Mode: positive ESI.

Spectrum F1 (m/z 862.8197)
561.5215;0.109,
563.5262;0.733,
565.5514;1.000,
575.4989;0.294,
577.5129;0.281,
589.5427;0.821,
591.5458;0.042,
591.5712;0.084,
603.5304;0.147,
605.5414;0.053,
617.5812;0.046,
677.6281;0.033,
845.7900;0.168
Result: Composition C55H108NO5+; not identified further. Elutes at 11.0 min.
Peak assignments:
- m/z 561.5215 C37H69O3+
- m/z 565.5514 C37H73O3+
- m/z 589.5427 C38H71NO3+•
- m/z 591.5712 C39H75O3+
- m/z 845.7900 C55H105O5+

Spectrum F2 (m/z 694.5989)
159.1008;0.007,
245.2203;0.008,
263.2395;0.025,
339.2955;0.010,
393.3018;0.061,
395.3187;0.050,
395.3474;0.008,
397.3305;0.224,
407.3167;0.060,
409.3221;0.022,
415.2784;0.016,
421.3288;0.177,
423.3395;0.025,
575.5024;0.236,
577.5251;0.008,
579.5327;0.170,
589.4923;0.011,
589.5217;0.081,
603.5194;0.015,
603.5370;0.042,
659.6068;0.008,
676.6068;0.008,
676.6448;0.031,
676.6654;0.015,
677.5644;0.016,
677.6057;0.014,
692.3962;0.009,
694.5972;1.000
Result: Composition C42H80NO6+; not identified further. Elutes at 8.8 min.
Peak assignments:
- m/z 397.3305 C24H45O4+
- m/z 407.3167 C25H43O4+
- m/z 421.3288 C26H45O4+
- m/z 575.5024 C37H67O4+
- m/z 579.5327 C37H71O4+
- m/z 589.5217 C41H67NO+•
- m/z 694.5972 C42H80NO6+ precursor

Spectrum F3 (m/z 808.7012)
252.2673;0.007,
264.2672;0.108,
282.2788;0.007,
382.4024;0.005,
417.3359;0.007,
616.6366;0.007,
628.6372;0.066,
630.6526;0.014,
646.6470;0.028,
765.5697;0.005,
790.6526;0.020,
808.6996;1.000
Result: C49H94NO7+; most likely C49H95NO8 as [M+H-H2O]+. No structure assigned. Elutes at 8.6 min.
Peak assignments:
- m/z 252.2673 C17H34N+
- m/z 264.2672 C18H34N+
- m/z 282.2788 C18H36NO+
- m/z 382.4024 C25H52NO+
- m/z 417.3359 C27H45O3+
- m/z 616.6366 C42H82NO+
- m/z 628.6372 C43H82NO+
- m/z 630.6526 C43H84NO+
- m/z 646.6470 C43H84NO2+
- m/z 808.6996 C49H94NO7+ precursor

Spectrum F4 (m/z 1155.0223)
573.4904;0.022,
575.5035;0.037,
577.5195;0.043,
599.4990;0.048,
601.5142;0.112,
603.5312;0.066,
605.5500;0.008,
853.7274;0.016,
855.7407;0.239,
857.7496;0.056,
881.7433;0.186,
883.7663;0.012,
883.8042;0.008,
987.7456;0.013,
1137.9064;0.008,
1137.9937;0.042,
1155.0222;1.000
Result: Composition C73H136NO8+; not identified further. Elutes at 11.2 min.
Peak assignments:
- m/z 853.7274 C55H97O6+
- m/z 855.7407 C55H99O6+
- m/z 857.7496 C54H99NO6+•
- m/z 881.7433 C56H99NO6+•
- m/z 1137.9937 C73H133O8+
- m/z 1155.0222 C73H136NO8+ precursor

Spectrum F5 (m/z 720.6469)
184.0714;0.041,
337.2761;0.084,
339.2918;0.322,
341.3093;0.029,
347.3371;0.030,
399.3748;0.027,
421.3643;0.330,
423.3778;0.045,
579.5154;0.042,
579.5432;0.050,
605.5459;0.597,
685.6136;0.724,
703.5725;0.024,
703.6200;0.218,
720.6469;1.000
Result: Composition C45H86NO5+; not identified further. Class: Glycerolipids. Elutes at 9.0 min.
Peak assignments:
- m/z 337.2761 C24H35N+•
- m/z 339.2918 C24H37N+•
- m/z 605.5459 C39H73O4+
- m/z 685.6136 C45H81O4+
- m/z 703.6200 C45H83O5+
- m/z 720.6469 C45H86NO5+ precursor

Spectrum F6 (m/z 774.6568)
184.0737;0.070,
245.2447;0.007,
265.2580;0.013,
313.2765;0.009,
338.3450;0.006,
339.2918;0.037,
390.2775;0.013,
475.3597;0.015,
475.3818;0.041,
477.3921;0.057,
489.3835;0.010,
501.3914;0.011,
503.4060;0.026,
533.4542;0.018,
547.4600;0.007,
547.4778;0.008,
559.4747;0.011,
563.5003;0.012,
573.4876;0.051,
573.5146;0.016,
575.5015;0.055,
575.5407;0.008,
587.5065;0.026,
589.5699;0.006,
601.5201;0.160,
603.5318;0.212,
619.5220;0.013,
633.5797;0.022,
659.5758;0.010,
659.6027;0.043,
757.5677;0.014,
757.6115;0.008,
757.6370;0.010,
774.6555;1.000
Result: The ion is best explained as C48H88NO6+. Elutes at 9.3 min.
Peak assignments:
- m/z 184.0737 C9H12O4+•
- m/z 339.2918 C24H37N+•
- m/z 390.2775 C27H36NO+
- m/z 477.3921 C30H53O4+
- m/z 501.3914 C32H53O4+
- m/z 503.4060 C32H55O4+
- m/z 533.4542 C34H61O4+
- m/z 563.5003 C36H67O4+
- m/z 573.4876 C37H65O4+
- m/z 575.5015 C37H67O4+
- m/z 601.5201 C39H69O4+
- m/z 603.5318 C39H71O4+
- m/z 633.5797 C41H77O4+
- m/z 659.5758 C46H75O2+
- m/z 757.6370 C48H85O6+
- m/z 774.6555 C48H88NO6+ precursor

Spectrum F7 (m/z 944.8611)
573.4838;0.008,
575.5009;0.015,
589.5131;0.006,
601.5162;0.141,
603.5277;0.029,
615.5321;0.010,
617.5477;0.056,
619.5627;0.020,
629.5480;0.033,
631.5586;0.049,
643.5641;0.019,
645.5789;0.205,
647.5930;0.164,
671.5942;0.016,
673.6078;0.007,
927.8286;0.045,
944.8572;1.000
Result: Composition C60H114NO6+; not identified further. Class: Glycerolipids. Elutes at 11.0 min.
Peak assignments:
- m/z 575.5009 C37H67O4+
- m/z 601.5162 C39H69O4+
- m/z 615.5321 C40H71O4+
- m/z 617.5477 C40H73O4+
- m/z 619.5627 C40H75O4+
- m/z 629.5480 C41H73O4+
- m/z 643.5641 C42H75O4+
- m/z 645.5789 C42H77O4+
- m/z 647.5930 C42H79O4+
- m/z 671.5942 C44H79O4+
- m/z 944.8572 C60H114NO6+ precursor

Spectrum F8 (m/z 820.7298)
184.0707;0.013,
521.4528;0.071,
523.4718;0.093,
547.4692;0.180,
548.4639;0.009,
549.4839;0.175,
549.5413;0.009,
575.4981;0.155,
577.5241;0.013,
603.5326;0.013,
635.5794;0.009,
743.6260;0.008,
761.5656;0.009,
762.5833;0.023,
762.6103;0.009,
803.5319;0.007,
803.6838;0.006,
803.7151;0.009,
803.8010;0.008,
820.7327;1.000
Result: C51H98NO6+; most likely C51H94O6 as [M+NH4]+. No structure assigned. Elutes at 11.0 min.
Peak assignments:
- m/z 521.4528 C33H61O4+
- m/z 523.4718 C33H63O4+
- m/z 547.4692 C35H63O4+
- m/z 548.4639 C34H62NO4+
- m/z 549.4839 C35H65O4+
- m/z 603.5326 C39H71O4+
- m/z 803.7151 C51H95O6+
- m/z 820.7327 C51H98NO6+ precursor

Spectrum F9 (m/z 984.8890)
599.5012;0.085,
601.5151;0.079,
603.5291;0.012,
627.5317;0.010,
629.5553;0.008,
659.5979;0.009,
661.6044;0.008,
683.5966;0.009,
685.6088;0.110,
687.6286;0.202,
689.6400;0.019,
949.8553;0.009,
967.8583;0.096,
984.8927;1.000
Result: Composition C63H118NO6+; not identified further. Elutes at 11.2 min.
Peak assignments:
- m/z 599.5012 C39H67O4+
- m/z 601.5151 C39H69O4+
- m/z 627.5317 C41H71O4+
- m/z 659.5979 C43H79O4+
- m/z 683.5966 C45H79O4+
- m/z 685.6088 C45H81O4+
- m/z 687.6286 C45H83O4+
- m/z 689.6400 C45H85O4+
- m/z 949.8553 C63H113O5+
- m/z 984.8927 C63H118NO6+ precursor

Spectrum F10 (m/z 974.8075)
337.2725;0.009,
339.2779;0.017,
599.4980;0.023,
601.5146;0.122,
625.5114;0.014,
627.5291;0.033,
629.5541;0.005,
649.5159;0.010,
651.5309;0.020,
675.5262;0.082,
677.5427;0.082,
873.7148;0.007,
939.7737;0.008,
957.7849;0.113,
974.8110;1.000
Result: C63H108NO6+; most likely C63H104O6 as [M+NH4]+. No structure assigned. Class: Glycerolipids. Elutes at 10.3 min.
Peak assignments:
- m/z 337.2725 C21H37O3+
- m/z 601.5146 C39H69O4+
- m/z 649.5159 C43H69O4+
- m/z 651.5309 C43H71O4+
- m/z 939.7737 C63H103O5+
- m/z 957.7849 C63H105O6+
- m/z 974.8110 C63H108NO6+ precursor

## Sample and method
Organism: Mus musculus
Treatment: high-fat diet plus streptozotocin
Time: 16 weeks of age
Material: sciatic nerve
Strain: C57BL/6
Data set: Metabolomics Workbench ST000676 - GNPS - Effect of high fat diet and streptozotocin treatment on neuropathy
